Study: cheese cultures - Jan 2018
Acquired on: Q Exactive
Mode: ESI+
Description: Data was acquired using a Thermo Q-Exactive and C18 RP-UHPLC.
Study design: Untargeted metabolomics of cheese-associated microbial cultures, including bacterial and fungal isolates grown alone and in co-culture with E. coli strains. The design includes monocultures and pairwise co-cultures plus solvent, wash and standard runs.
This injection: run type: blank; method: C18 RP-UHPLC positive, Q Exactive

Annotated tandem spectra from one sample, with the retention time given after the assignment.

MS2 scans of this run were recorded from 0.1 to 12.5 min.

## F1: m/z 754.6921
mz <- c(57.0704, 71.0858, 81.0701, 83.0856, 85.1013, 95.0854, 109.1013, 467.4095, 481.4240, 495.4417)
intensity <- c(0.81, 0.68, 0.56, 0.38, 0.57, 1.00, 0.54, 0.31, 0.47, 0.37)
ion <- c("C4H9+", "C5H11+", "C6H9+", "C6H11+", "C6H13+", "C7H11+", "C8H13+", "C29H55O4+", "C30H57O4+", "C31H59O4+")
## F2: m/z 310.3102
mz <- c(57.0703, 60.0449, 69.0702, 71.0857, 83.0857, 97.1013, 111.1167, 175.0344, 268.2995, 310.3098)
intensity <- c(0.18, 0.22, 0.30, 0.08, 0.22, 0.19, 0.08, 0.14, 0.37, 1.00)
ion <- c("C4H9+", "C2H6NO+", "C5H9+", "C5H11+", "C6H11+", "C7H13+", "C8H15+", NA, "C18H38N+ (C2H2O lost)", "C20H40NO+ (precursor)")
## F3: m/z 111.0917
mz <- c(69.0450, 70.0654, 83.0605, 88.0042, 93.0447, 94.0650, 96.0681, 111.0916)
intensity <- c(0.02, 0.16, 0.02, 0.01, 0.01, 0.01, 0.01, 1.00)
ion <- c("C3H5N2+ (C3H6 lost)", "C4H8N+ (C2H3N lost)", "C4H7N2+ (C2H4 lost)", NA, NA, "C6H8N+ (NH3 lost)", NA, "C6H11N2+ (precursor)")
## F4: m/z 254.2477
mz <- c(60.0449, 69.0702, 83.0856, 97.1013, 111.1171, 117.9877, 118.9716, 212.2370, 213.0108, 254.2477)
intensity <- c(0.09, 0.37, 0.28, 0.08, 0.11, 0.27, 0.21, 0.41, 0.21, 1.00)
ion <- c("C2H6NO+", "C5H9+", "C6H11+", "C7H13+", "C8H15+", NA, NA, "C14H30N+ (C2H2O lost)", NA, "C16H32NO+ (precursor)")
## F5: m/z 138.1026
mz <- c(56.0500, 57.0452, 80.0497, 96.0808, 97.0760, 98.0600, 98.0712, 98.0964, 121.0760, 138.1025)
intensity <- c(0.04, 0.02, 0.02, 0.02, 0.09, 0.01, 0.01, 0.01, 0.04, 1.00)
ion <- c("C3H6N+ (C4H6N2 lost)", "C2H5N2+ (C5H7N lost)", "C5H6N+ (C2H6N2 lost)", "C6H10N+ (CH2N2 lost)", "C5H9N2+ (C2H3N lost)", NA, "C4H8N3+ (C3H4 lost)", "C6H12N+ (CN2 lost)", "C7H9N2+ (NH3 lost)", "C7H12N3+ (precursor)")
## F6: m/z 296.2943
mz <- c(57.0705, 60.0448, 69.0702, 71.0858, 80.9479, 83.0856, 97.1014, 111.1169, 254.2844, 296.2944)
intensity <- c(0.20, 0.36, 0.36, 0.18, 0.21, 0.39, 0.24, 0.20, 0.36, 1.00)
ion <- c("C4H9+", "C2H6NO+", "C5H9+", "C5H11+", NA, "C6H11+", "C7H13+", "C8H15+", "C17H36N+ (C2H2O lost)", "C19H38NO+ (precursor)")
## F7: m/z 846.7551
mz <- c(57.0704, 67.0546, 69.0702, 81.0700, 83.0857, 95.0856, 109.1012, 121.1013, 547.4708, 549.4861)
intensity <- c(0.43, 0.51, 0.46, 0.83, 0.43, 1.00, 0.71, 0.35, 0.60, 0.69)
ion <- c("C4H9+", "C5H7+", "C5H9+", "C6H9+", "C6H11+", "C7H11+", "C8H13+", "C9H13+", "C35H63O4+", "C35H65O4+")
## F8: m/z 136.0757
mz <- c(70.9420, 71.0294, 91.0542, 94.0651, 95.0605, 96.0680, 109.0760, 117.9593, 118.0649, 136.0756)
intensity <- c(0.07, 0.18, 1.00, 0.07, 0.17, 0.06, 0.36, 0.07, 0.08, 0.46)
ion <- c(NA, NA, "C7H7+ (CH3NO lost)", "C6H8N+ (C2H2O lost)", NA, NA, NA, NA, "C8H8N+ (H2O lost)", "C8H10NO+ (precursor)")
## F9: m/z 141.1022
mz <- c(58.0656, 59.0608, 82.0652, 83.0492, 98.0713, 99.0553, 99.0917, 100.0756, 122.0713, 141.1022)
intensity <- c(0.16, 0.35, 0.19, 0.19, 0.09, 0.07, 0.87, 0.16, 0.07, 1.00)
ion <- c("C3H8N+ (C4H5NO lost)", "C2H7N2+ (C5H6O lost)", "C5H8N+ (C2H5NO lost)", "C5H7O+ (C2H6N2 lost)", NA, "C4H7N2O+ (C3H6 lost)", "C5H11N2+ (C2H2O lost)", "C5H10NO+ (C2H3N lost)", NA, "C7H13N2O+ (precursor)")

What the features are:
F1 (754.6921): Lipid: TG 43:0 (C46H88O6, [M+NH4]+). Retention time: 11.43 min.
F2 (310.3102): Ion formula C20H40NO+; adduct and structure open. Estimated probability 1.00. Retention time: 11.74 min.
Possible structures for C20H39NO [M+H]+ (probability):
N-[(Z)-octadec-9-enyl]acetamide, CCCCCCCCC=CCCCCCCCCNC(C)=O (0.30)
something else (0.70)
F3 (111.0917): Ion formula C6H11N2+; adduct and structure open. Estimated probability 1.00. Retention time: 11.76 min.
F4 (254.2477): Ion formula C16H32NO+; adduct and structure open. Retention time: 11.32 min.
Possible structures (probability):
N-(3-hydroxytetradecan-2-yl)acetamide, CCCCCCCCCCCC(O)C(C)NC(C)=O as [M+H-H2O]+ (0.24)
N-[(Z)-tetradec-9-enyl]acetamide, CCCCC=CCCCCCCCCNC(C)=O as [M+H]+ (0.15)
something else (0.61)
F5 (138.1026): Ion formula C7H12N3+; adduct and structure open. Estimated probability 1.00. Retention time: 11.76 min.
F6 (296.2943): Ion formula C19H38NO+; adduct and structure open. Retention time: 11.84 min.
F7 (846.7551): Lipid: TG 50:3 (C53H96O6, [M+NH4]+). Only the total of carbons and double bonds is known. Retention time: 11.32 min.
F8 (136.0757): Ion formula C8H10NO+; adduct and structure open. Retention time: 12.08 min.
F9 (141.1022): Ion formula C7H13N2O+; adduct and structure open. Retention time: 11.78 min.
